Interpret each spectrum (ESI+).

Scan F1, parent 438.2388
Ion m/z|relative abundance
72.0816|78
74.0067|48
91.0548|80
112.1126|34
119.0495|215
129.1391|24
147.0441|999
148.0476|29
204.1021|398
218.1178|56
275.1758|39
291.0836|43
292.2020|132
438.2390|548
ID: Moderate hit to Dicoumaroyl Spermidine, c1(C=CC(=O)NCCCNCCCCNC(=O)C=Cc2ccc(O)cc2)ccc(O)cc1; C25H31N3O4 as [M+H]+. The formula is firmer than the structure. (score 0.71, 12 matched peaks). Energy setting: 27.5.
Assigned peaks: m/z 72.0816 C4H10N+; m/z 119.0495 C8H7O+; m/z 129.1391 C7H17N2+; m/z 147.0441 C9H7O2+; m/z 204.1021 C12H14NO2+; m/z 275.1758 C16H23N2O2+ (loss of C9H9NO2); m/z 292.2020 C16H26N3O2+ (loss of C9H6O2); m/z 438.2390 precursor

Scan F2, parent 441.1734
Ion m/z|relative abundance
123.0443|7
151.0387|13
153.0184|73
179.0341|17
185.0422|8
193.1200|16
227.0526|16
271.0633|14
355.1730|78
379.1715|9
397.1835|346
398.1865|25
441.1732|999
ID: C19H30NaO10+; most likely C19H30O10 as [M+Na]+. No structure assigned. Energy setting: 27.5.
Assigned peaks: m/z 153.0184 C7H5O4+; m/z 179.0341 C9H7O4+; m/z 193.1200 C10H18NaO2+; m/z 227.0526 C8H12NaO6+; m/z 355.1730 C16H28NaO7+ (loss of C3H2O3); m/z 397.1835 C18H30NaO8+ (loss of CO2); m/z 441.1732 precursor

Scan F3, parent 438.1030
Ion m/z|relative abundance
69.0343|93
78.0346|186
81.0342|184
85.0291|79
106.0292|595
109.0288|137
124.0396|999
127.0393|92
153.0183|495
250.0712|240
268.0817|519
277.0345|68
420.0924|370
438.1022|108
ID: C19H20NO11+; most likely C19H19NO11 as [M+H]+. No structure assigned. Energy setting: 27.5.
Assigned peaks: m/z 69.0343 C4H5O+; m/z 78.0346 C5H4N+; m/z 81.0342 C5H5O+; m/z 85.0291 C4H5O2+; m/z 106.0292 C6H4NO+; m/z 109.0288 C6H5O2+; m/z 124.0396 C6H6NO2+; m/z 127.0393 C6H7O3+; m/z 153.0183 C7H5O4+; m/z 250.0712 C12H12NO5+ (loss of C7H8O6); m/z 268.0817 C12H14NO6+ (loss of C7H6O5); m/z 277.0345 C13H9O7+ (loss of C6H11NO4); m/z 420.0924 C19H18NO10+ (loss of H2O); m/z 438.1022 precursor
Ranked candidates for C19H19NO11 [M+H]+: O=C(OCC1OC(OC(=O)c2cc(O)c(O)c(O)c2)C(O)C(O)C1O)c1cccnc1 (in silico) (22%); none of these (78%)

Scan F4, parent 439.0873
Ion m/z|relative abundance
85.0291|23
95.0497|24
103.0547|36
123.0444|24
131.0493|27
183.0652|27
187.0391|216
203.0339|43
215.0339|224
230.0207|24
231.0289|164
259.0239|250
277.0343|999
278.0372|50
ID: Level 3: related to the [M+H]+ ion of 1,5,8-trihydroxy-3-[(2S,3R,4S,5S,6R)-3,4,5-trihydroxy-6-(hydroxymethyl)oxan-2-yl]oxyxanthen-9-one, O=c1c2c(O)cc(OC3OC(CO)C(O)C(O)C3O)cc2oc2c(O)ccc(O)c12, with +O (+15.9949 Da). 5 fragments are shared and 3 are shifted. Ion C19H19O12+, neutral C19H18O12. The scaffold is a hypothesis. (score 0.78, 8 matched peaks). Energy setting: 27.5.
Assigned peaks: m/z 85.0291 C4H5O2+; m/z 103.0547 C8H7+; m/z 131.0493 C9H7O+; m/z 187.0391 C11H7O3+; m/z 203.0339 C11H7O4+; m/z 215.0339 C12H7O4+; m/z 231.0289 C12H7O5+; m/z 259.0239 C13H7O6+ (loss of C6H12O6); m/z 277.0343 C13H9O7+ (loss of C6H10O5)

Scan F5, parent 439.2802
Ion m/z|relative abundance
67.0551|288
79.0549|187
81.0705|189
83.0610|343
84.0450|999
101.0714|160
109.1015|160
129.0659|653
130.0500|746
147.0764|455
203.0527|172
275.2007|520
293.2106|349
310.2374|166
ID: Composition C23H39N2O6+; not identified further. Likely class: Carboxylic acids and derivatives. Energy setting: 27.5.
Assigned peaks: m/z 67.0551 C5H7+; m/z 79.0549 C6H7+; m/z 81.0705 C6H9+; m/z 83.0610 C4H7N2+; m/z 84.0450 C4H6NO+; m/z 101.0714 C4H9N2O+; m/z 109.1015 C8H13+; m/z 129.0659 C5H9N2O2+; m/z 130.0500 C5H8NO3+; m/z 147.0764 C5H11N2O3+; m/z 275.2007 C18H27O2+ (loss of C5H12N2O4); m/z 293.2106 C18H29O3+ (loss of C5H10N2O3); m/z 310.2374 C18H32NO3+ (loss of C5H7NO3)

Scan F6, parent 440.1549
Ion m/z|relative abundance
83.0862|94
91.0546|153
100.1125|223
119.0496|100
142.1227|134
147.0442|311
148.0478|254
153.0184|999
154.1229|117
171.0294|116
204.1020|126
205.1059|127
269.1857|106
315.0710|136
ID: Composition C20H26NO10+; not identified further. Energy setting: 27.5.
Assigned peaks: m/z 83.0862 C6H11+; m/z 91.0546 C7H7+; m/z 119.0496 C8H7O+; m/z 147.0442 C9H7O2+; m/z 153.0184 C7H5O4+; m/z 154.1229 C9H16NO+; m/z 171.0294 C7H7O5+; m/z 204.1020 C12H14NO2+; m/z 315.0710 C13H15O9+ (loss of C7H11NO)

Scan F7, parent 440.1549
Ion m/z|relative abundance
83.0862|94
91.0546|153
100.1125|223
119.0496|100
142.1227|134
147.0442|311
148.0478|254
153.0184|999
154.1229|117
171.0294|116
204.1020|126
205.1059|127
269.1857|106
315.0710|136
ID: Composition C20H26NO10+; not identified further. Energy setting: 27.5.
Assigned peaks: m/z 83.0862 C6H11+; m/z 91.0546 C7H7+; m/z 119.0496 C8H7O+; m/z 147.0442 C9H7O2+; m/z 153.0184 C7H5O4+; m/z 154.1229 C9H16NO+; m/z 171.0294 C7H7O5+; m/z 204.1020 C12H14NO2+; m/z 315.0710 C13H15O9+ (loss of C7H11NO)

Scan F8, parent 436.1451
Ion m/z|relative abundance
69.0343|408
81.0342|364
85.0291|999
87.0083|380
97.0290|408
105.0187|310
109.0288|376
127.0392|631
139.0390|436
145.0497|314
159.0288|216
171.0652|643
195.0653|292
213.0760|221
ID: C17H26NO12+; most likely C17H22O12 as [M+NH4]+. No structure assigned. Energy setting: 27.5.
Assigned peaks: m/z 69.0343 C4H5O+; m/z 81.0342 C5H5O+; m/z 85.0291 C4H5O2+; m/z 87.0083 C3H3O3+; m/z 97.0290 C5H5O2+; m/z 105.0187 C3H5O4+; m/z 109.0288 C6H5O2+; m/z 127.0392 C6H7O3+; m/z 139.0390 C7H7O3+; m/z 145.0497 C6H9O4+; m/z 159.0288 C6H7O5+; m/z 171.0652 C8H11O4+; m/z 195.0653 C10H11O4+; m/z 213.0760 C10H13O5+
Ranked candidates for C17H22O12 [M+NH4]+: COc1cc(OC2OC(COC(=O)CC(=O)O)C(O)C(O)C2O)cc(OC)c1O (in silico) (20%); none of these (80%)

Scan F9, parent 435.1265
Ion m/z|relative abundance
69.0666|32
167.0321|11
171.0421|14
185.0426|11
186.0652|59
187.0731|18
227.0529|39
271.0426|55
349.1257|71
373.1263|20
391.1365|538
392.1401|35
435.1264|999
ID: C19H24NaO10+; most likely C19H24O10 as [M+Na]+. No structure assigned. Energy setting: 27.5.
Assigned peaks: m/z 186.0652 C10H11NaO2+•; m/z 227.0529 C8H12NaO6+; m/z 271.0426 C9H12NaO8+ (loss of C10H12O2); m/z 349.1257 C16H22NaO7+ (loss of C3H2O3); m/z 391.1365 C18H24NaO8+ (loss of CO2); m/z 435.1264 precursor
Ranked candidates for C19H24O10 [M+Na]+: C=CCc1ccc(OC2OC(COC(=O)CC(=O)O)C(O)C(O)C2O)c(OC)c1 (45%); none of these (55%)

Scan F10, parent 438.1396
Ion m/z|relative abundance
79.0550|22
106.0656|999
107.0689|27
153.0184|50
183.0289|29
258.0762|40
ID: Unassigned. Energy setting: 27.5.

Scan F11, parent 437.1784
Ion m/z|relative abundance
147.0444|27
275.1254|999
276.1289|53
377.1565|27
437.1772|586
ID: C20H30NaO9+; most likely C20H30O9 as [M+Na]+. No structure assigned. Energy setting: 27.5.
Assigned peaks: m/z 275.1254 C14H20NaO4+ (loss of C6H10O5); m/z 437.1772 precursor

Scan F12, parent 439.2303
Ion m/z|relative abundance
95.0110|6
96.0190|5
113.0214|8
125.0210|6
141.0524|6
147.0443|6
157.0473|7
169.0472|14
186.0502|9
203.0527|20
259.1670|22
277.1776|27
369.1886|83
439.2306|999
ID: C21H36NaO8+; most likely C21H36O8 as [M+Na]+. No structure assigned. Likely class: Prenol lipids. Energy setting: 27.5.
Assigned peaks: m/z 95.0110 C3H4NaO2+; m/z 113.0214 C3H6NaO3+; m/z 125.0210 C4H6NaO3+; m/z 141.0524 C5H10NaO3+; m/z 147.0443 C9H7O2+; m/z 157.0473 C5H10NaO4+; m/z 169.0472 C6H10NaO4+; m/z 203.0527 C6H12NaO6+; m/z 259.1670 C15H24NaO2+ (loss of C6H12O6); m/z 277.1776 C15H26NaO3+ (loss of C6H10O5); m/z 369.1886 C17H30NaO7+ (loss of C4H6O); m/z 439.2306 precursor

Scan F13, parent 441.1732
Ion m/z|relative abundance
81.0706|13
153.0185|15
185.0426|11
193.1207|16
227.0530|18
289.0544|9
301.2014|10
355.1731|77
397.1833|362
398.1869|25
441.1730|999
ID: C19H30NaO10+; most likely C19H30O10 as [M+Na]+. No structure assigned. Energy setting: 27.5.
Assigned peaks: m/z 153.0185 C7H5O4+; m/z 193.1207 C10H18NaO2+; m/z 227.0530 C8H12NaO6+; m/z 355.1731 C16H28NaO7+ (loss of C3H2O3); m/z 397.1833 C18H30NaO8+ (loss of CO2); m/z 441.1730 precursor

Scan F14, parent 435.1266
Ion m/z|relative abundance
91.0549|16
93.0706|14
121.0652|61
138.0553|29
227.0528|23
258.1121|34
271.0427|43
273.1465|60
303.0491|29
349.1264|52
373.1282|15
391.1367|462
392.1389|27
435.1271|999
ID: C19H24NaO10+; most likely C19H24O10 as [M+Na]+. No structure assigned. Energy setting: 27.5.
Assigned peaks: m/z 121.0652 C8H9O+; m/z 227.0528 C8H12NaO6+; m/z 271.0427 C9H12NaO8+ (loss of C10H12O2); m/z 273.1465 C15H22NaO3+ (loss of C4H2O7); m/z 349.1264 C16H22NaO7+ (loss of C3H2O3); m/z 391.1367 C18H24NaO8+ (loss of CO2); m/z 435.1271 precursor
Ranked candidates for C19H24O10 [M+Na]+: C=CCc1ccc(OC2OC(COC(=O)CC(=O)O)C(O)C(O)C2O)c(OC)c1 (45%); none of these (55%)

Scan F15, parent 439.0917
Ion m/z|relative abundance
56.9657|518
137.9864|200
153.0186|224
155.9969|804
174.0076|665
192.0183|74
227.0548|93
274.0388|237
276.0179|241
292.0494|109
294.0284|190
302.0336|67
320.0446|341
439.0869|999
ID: No annotation. Energy setting: 27.5.

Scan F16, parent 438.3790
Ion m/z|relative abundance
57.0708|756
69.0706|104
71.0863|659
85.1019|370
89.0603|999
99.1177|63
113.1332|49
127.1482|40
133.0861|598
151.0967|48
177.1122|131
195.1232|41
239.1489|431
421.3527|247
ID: C23H52NO6+; most likely C23H48O6 as [M+NH4]+. No structure assigned. Energy setting: 27.5.
Assigned peaks: m/z 57.0708 C4H9+; m/z 69.0706 C5H9+; m/z 71.0863 C5H11+; m/z 85.1019 C6H13+; m/z 99.1177 C7H15+; m/z 113.1332 C8H17+; m/z 127.1482 C9H19+; m/z 151.0967 C6H15O4+; m/z 195.1232 C8H19O5+; m/z 239.1489 C10H23O6+ (loss of C13H29N); m/z 421.3527 C23H49O6+ (loss of NH3)
Ranked candidates for C23H48O6 [M+NH4]+: 2-[2-[2-[2-(2-tridecoxyethoxy)ethoxy]ethoxy]ethoxy]ethanol, CCCCCCCCCCCCCOCCOCCOCCOCCOCCO (30%); none of these (70%)

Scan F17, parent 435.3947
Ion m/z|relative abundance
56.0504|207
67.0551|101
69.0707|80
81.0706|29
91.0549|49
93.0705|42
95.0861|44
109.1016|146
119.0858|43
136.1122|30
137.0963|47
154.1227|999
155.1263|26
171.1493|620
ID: Composition C27H51N2O2+; not identified further. Energy setting: 27.5.
Assigned peaks: m/z 56.0504 C3H6N+; m/z 67.0551 C5H7+; m/z 69.0707 C5H9+; m/z 91.0549 C7H7+; m/z 93.0705 C7H9+; m/z 95.0861 C7H11+; m/z 109.1016 C8H13+; m/z 119.0858 C9H11+; m/z 137.0963 C9H13O+; m/z 154.1227 C9H16NO+; m/z 171.1493 C9H19N2O+

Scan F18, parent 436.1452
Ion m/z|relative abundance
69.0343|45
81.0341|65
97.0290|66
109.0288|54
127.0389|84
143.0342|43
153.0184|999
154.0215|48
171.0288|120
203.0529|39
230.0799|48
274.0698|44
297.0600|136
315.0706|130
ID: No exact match. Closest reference: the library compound, COc1cc(C(=O)OCC2OC(OC(C)(C)C(=O)O)C(O)C(O)C2O)cc(OC)c1O ([M+NH4]+ 464.1763), shifted by -28.0313 (-C2H4). 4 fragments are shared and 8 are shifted. Ion C17H26NO12+, neutral C17H22O12. Treat the relationship as a lead only. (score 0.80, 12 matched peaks). Energy setting: 27.5.
Assigned peaks: m/z 69.0343 C4H5O+; m/z 81.0341 C5H5O+; m/z 97.0290 C5H5O2+; m/z 109.0288 C6H5O2+; m/z 127.0389 C6H7O3+; m/z 143.0342 C6H7O4+; m/z 153.0184 C7H5O4+; m/z 171.0288 C7H7O5+; m/z 315.0706 C13H15O9+ (loss of C4H11NO3)

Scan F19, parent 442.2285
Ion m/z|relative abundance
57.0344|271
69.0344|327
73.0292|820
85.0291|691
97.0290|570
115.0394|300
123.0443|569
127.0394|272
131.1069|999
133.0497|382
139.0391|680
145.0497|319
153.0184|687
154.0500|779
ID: Composition C18H36NO11+; not identified further. Energy setting: 27.5.
Assigned peaks: m/z 57.0344 C3H5O+; m/z 69.0344 C4H5O+; m/z 73.0292 C3H5O2+; m/z 85.0291 C4H5O2+; m/z 97.0290 C5H5O2+; m/z 115.0394 C5H7O3+; m/z 123.0443 C7H7O2+; m/z 127.0394 C6H7O3+; m/z 131.1069 C7H15O2+; m/z 133.0497 C5H9O4+; m/z 139.0391 C7H7O3+; m/z 145.0497 C6H9O4+; m/z 153.0184 C7H5O4+; m/z 154.0500 C7H8NO3+

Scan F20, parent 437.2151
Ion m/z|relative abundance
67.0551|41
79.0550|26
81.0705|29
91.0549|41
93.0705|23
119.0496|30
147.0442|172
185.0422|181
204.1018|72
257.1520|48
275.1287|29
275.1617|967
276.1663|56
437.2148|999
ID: C21H34NaO8+; most likely C21H34O8 as [M+Na]+. No structure assigned. Energy setting: 27.5.
Assigned peaks: m/z 67.0551 C5H7+; m/z 91.0549 C7H7+; m/z 147.0442 C9H7O2+; m/z 185.0422 C6H10NaO5+; m/z 257.1520 C15H22NaO2+ (loss of C6H12O6); m/z 275.1617 C15H24NaO3+ (loss of C6H10O5); m/z 437.2148 precursor

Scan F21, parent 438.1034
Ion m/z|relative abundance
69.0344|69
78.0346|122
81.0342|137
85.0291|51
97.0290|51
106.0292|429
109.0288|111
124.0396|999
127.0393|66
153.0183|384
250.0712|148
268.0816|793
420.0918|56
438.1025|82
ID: C19H20NO11+; most likely C19H19NO11 as [M+H]+. No structure assigned. Energy setting: 27.5.
Assigned peaks: m/z 69.0344 C4H5O+; m/z 78.0346 C5H4N+; m/z 81.0342 C5H5O+; m/z 85.0291 C4H5O2+; m/z 97.0290 C5H5O2+; m/z 106.0292 C6H4NO+; m/z 109.0288 C6H5O2+; m/z 124.0396 C6H6NO2+; m/z 127.0393 C6H7O3+; m/z 153.0183 C7H5O4+; m/z 250.0712 C12H12NO5+ (loss of C7H8O6); m/z 268.0816 C12H14NO6+ (loss of C7H6O5); m/z 420.0918 C19H18NO10+ (loss of H2O); m/z 438.1025 precursor
Ranked candidates for C19H19NO11 [M+H]+: O=C(OCC1OC(OC(=O)c2cc(O)c(O)c(O)c2)C(O)C(O)C1O)c1cccnc1 (in silico) (22%); none of these (78%)

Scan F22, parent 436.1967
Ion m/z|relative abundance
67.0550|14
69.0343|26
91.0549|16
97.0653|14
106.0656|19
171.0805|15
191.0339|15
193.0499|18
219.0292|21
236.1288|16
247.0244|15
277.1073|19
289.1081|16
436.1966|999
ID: C22H30NO8+; most likely C22H29NO8 as [M+H]+. No structure assigned. Energy setting: 27.5.
Assigned peaks: m/z 67.0550 C5H7+; m/z 69.0343 C4H5O+; m/z 91.0549 C7H7+; m/z 97.0653 C6H9O+; m/z 106.0656 C7H8N+; m/z 171.0805 C12H11O+; m/z 191.0339 C10H7O4+; m/z 193.0499 C10H9O4+; m/z 219.0292 C11H7O5+; m/z 236.1288 C13H18NO3+; m/z 247.0244 C12H7O6+ (loss of C10H23NO2); m/z 277.1073 C15H17O5+ (loss of C7H13NO3); m/z 289.1081 C16H17O5+ (loss of C6H13NO3); m/z 436.1966 precursor

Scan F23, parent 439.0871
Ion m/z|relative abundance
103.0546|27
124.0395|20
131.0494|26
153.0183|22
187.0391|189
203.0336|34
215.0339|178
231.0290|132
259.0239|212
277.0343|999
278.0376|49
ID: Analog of 1,5,8-trihydroxy-3-[(2S,3R,4S,5S,6R)-3,4,5-trihydroxy-6-(hydroxymethyl)oxan-2-yl]oxyxanthen-9-one (O=c1c2c(O)cc(OC3OC(CO)C(O)C(O)C3O)cc2oc2c(O)ccc(O)c12); mass difference +15.9949, +O. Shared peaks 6, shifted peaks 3. So [M+H]+ of C19H18O12. Likely change: an extra oxygen (hydroxylated or oxidized form). Treat the relationship as a lead only. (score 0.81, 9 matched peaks). Energy setting: 27.5.
Assigned peaks: m/z 103.0546 C8H7+; m/z 131.0494 C9H7O+; m/z 153.0183 C7H5O4+; m/z 187.0391 C11H7O3+; m/z 203.0336 C11H7O4+; m/z 215.0339 C12H7O4+; m/z 231.0290 C12H7O5+; m/z 259.0239 C13H7O6+ (loss of C6H12O6); m/z 277.0343 C13H9O7+ (loss of C6H10O5)

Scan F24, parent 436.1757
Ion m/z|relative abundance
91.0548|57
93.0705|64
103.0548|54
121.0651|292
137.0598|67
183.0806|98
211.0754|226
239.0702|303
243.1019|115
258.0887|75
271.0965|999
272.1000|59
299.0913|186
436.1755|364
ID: Composition C25H26NO6+; not identified further. Energy setting: 27.5.
Assigned peaks: m/z 91.0548 C7H7+; m/z 93.0705 C7H9+; m/z 103.0548 C8H7+; m/z 121.0651 C8H9O+; m/z 137.0598 C8H9O2+; m/z 183.0806 C13H11O+; m/z 211.0754 C14H11O2+; m/z 239.0702 C15H11O3+ (loss of C10H15NO3); m/z 243.1019 C15H15O3+ (loss of C10H11NO3); m/z 271.0965 C16H15O4+ (loss of C9H11NO2); m/z 299.0913 C17H15O5+ (loss of C8H11NO); m/z 436.1755 precursor

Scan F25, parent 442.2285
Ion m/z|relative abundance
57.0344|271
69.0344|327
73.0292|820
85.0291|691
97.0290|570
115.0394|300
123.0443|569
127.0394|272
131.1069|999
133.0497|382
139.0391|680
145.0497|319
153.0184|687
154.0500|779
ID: Composition C18H36NO11+; not identified further. Energy setting: 27.5.
Assigned peaks: m/z 57.0344 C3H5O+; m/z 69.0344 C4H5O+; m/z 73.0292 C3H5O2+; m/z 85.0291 C4H5O2+; m/z 97.0290 C5H5O2+; m/z 115.0394 C5H7O3+; m/z 123.0443 C7H7O2+; m/z 127.0394 C6H7O3+; m/z 131.1069 C7H15O2+; m/z 133.0497 C5H9O4+; m/z 139.0391 C7H7O3+; m/z 145.0497 C6H9O4+; m/z 153.0184 C7H5O4+; m/z 154.0500 C7H8NO3+

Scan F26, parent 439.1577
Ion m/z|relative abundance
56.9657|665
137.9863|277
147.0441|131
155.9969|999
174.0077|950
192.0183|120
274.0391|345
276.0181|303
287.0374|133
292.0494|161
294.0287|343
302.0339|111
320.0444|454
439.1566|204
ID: Unknown. Energy setting: 27.5.

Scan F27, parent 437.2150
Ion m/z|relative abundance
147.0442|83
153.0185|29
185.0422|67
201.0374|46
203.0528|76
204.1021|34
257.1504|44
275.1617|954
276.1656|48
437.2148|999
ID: C21H34NaO8+; most likely C21H34O8 as [M+Na]+. No structure assigned. Energy setting: 27.5.
Assigned peaks: m/z 147.0442 C9H7O2+; m/z 185.0422 C6H10NaO5+; m/z 201.0374 C6H10NaO6+; m/z 203.0528 C6H12NaO6+; m/z 275.1617 C15H24NaO3+ (loss of C6H10O5); m/z 437.2148 precursor

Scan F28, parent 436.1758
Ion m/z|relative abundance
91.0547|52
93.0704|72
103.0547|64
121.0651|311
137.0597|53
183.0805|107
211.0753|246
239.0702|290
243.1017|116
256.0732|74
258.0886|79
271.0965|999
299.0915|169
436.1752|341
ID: Composition C25H26NO6+; not identified further. Energy setting: 27.5.
Assigned peaks: m/z 91.0547 C7H7+; m/z 93.0704 C7H9+; m/z 103.0547 C8H7+; m/z 121.0651 C8H9O+; m/z 137.0597 C8H9O2+; m/z 183.0805 C13H11O+; m/z 211.0753 C14H11O2+; m/z 239.0702 C15H11O3+ (loss of C10H15NO3); m/z 243.1017 C15H15O3+ (loss of C10H11NO3); m/z 271.0965 C16H15O4+ (loss of C9H11NO2); m/z 299.0915 C17H15O5+ (loss of C8H11NO); m/z 436.1752 precursor

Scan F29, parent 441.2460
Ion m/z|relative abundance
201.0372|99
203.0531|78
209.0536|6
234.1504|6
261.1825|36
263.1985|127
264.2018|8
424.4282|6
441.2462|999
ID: C21H38NaO8+; most likely C21H38O8 as [M+Na]+. No structure assigned. Energy setting: 27.5.
Assigned peaks: m/z 201.0372 C6H10NaO6+; m/z 203.0531 C6H12NaO6+; m/z 261.1825 C15H26NaO2+ (loss of C6H12O6); m/z 263.1985 C15H28NaO2+ (loss of C6H10O6); m/z 441.2462 precursor

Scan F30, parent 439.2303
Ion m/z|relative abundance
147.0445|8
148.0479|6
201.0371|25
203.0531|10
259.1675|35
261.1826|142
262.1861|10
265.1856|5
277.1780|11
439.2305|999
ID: C21H36NaO8+; most likely C21H36O8 as [M+Na]+. No structure assigned. Energy setting: 27.5.
Assigned peaks: m/z 147.0445 C9H7O2+; m/z 201.0371 C6H10NaO6+; m/z 203.0531 C6H12NaO6+; m/z 259.1675 C15H24NaO2+ (loss of C6H12O6); m/z 261.1826 C15H26NaO2+ (loss of C6H10O6); m/z 277.1780 C15H26NaO3+ (loss of C6H10O5); m/z 439.2305 precursor

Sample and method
Source given for the study: Persicaria chinensis
MS platform: Q Exactive
Study: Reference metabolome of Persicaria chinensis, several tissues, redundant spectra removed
